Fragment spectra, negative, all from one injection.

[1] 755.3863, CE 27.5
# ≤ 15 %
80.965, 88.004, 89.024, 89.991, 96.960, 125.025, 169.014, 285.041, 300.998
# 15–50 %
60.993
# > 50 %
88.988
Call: Unknown.

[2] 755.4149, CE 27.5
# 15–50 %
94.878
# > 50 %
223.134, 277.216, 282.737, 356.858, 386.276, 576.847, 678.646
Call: Not annotated.

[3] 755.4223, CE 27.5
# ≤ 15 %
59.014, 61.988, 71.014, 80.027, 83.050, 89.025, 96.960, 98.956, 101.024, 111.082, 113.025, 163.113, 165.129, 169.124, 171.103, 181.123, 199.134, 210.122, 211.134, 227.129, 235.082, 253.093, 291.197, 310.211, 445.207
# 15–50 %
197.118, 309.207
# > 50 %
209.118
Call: Unknown.

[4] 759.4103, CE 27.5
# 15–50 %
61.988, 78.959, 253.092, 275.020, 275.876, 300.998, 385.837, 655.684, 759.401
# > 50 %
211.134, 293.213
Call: No confident match or formula.

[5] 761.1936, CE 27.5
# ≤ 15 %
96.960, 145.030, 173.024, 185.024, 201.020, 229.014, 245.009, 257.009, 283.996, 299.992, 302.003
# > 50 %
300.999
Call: Not annotated.

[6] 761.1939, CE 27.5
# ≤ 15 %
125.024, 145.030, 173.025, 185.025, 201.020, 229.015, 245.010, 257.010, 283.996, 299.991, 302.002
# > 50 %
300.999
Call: No annotation.

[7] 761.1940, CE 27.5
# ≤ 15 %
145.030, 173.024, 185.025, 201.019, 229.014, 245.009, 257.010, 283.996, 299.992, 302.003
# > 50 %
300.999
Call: No annotation.

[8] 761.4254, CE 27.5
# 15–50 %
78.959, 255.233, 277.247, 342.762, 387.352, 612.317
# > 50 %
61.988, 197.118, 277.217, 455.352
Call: No annotation.

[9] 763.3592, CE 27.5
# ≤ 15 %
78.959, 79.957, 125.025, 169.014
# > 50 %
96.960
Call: No annotation.

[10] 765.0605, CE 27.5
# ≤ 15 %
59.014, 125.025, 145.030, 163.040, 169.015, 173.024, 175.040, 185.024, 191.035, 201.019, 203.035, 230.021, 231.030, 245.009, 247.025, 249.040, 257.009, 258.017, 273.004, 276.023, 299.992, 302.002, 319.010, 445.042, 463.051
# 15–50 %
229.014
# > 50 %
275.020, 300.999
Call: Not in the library, but it fragments like Pedunculagin (O=CC1OC(=O)c2cc(O)c(O)c(O)c2-c2c(cc(O)c(O)c2O)C(=O)OC1C1OC(=O)c2cc(O)c(O)c(O)c2-c2c(cc(O)c(O)c2O)C(=O)OCC1O) offset by -18.0106 = -H2O. Ion formula C34H21O21-. The formula is firmer than the structure.
Fragment ions: 203.035 = C11H7O4-; 231.030 = C12H7O5-; 249.040 = C12H9O6-; 275.020 = C13H7O7-

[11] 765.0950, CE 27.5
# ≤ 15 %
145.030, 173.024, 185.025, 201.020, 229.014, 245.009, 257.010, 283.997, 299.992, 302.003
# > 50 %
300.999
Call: Likely formula C35H26O20 ([M-H]-, ion C35H25O20-). Likely class: Tannins.

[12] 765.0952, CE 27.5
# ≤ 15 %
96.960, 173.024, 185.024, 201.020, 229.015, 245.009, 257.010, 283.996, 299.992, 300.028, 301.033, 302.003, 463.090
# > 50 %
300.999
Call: Likely formula C35H26O20 ([M-H]-, ion C35H25O20-). Likely class: Tannins.

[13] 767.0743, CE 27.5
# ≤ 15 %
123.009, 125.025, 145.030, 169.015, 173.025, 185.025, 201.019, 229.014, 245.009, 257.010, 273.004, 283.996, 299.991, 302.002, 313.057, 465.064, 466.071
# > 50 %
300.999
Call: Likely formula C34H24O21 ([M-H]-, ion C34H23O21-). Likely class: Tannins.

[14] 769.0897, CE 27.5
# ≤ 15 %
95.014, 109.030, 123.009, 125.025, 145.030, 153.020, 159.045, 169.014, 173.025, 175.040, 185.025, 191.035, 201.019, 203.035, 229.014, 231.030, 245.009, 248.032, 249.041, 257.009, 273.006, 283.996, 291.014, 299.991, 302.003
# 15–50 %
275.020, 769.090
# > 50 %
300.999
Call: Likely formula C34H26O21 ([M-H]-, ion C34H25O21-). Likely class: Tannins.
Fragment ions: 109.030 = C6H5O2-; 125.025 = C6H5O3-; 153.020 = C7H5O4-; 169.014 = C7H5O5-; 203.035 = C11H7O4-; 231.030 = C12H7O5-; 249.041 = C12H9O6-; 275.020 = C13H7O7-; 769.090 = C34H25O21- (precursor)

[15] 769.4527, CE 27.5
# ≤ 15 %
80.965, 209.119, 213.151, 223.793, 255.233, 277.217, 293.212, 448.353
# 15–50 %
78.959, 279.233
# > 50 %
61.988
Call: No confident match or formula.

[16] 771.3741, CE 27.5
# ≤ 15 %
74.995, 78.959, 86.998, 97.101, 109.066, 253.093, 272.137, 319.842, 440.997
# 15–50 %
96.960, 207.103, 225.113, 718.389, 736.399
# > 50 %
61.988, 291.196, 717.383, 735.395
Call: Not annotated.

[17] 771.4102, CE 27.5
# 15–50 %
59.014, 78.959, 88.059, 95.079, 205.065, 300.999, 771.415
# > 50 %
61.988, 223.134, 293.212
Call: No confident match or formula.

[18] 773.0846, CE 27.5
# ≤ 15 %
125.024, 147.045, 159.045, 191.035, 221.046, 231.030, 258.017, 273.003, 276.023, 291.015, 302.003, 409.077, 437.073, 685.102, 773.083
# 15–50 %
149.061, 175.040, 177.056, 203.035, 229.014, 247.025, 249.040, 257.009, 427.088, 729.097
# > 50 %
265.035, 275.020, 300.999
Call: Likely formula C33H26O22 ([M-H]-, ion C33H25O22-). Likely class: Tannins.
Fragment ions: 125.024 = C6H5O3-; 147.045 = C9H7O2-; 149.061 = C9H9O2-; 159.045 = C10H7O2-; 175.040 = C10H7O3-; 177.056 = C10H9O3-; 191.035 = C10H7O4-; 203.035 = C11H7O4-; 221.046 = C11H9O5-; 231.030 = C12H7O5-; 247.025 = C12H7O6-; 249.040 = C12H9O6-; 265.035 = C12H9O7-; 275.020 = C13H7O7-; 291.015 = C13H7O8-; 437.073 = C19H17O12-; 729.097 = C32H25O20-; 773.083 = C33H25O22- (precursor)

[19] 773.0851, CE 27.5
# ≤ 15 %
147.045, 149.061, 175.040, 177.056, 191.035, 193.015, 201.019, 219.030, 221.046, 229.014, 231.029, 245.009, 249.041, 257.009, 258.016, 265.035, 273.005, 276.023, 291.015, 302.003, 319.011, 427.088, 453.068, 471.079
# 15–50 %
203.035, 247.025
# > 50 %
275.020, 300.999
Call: Likely formula C33H26O22 ([M-H]-, ion C33H25O22-). Likely class: Tannins.
Fragment ions: 147.045 = C9H7O2-; 175.040 = C10H7O3-; 177.056 = C10H9O3-; 203.035 = C11H7O4-; 221.046 = C11H9O5-; 247.025 = C12H7O6-; 265.035 = C12H9O7-; 275.020 = C13H7O7-; 453.068 = C19H17O13-

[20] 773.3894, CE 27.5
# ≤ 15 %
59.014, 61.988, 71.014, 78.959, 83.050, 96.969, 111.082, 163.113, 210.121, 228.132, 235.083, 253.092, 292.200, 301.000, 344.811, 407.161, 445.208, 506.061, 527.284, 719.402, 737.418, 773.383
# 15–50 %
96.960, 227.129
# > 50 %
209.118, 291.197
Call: Unassigned.

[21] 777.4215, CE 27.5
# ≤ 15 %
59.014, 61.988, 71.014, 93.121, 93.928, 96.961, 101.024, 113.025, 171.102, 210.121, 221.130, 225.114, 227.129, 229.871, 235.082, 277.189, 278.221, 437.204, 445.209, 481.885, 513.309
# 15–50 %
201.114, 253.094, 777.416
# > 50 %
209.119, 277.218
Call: Unknown.

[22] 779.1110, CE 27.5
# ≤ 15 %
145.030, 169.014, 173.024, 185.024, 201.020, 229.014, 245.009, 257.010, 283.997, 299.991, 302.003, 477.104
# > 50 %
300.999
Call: Unassigned.

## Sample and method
Species named by the depositors: Punica granatum
Acquired on: Q Exactive
Data set: Reference metabolome of Punica granatum, several tissues, redundant spectra removed
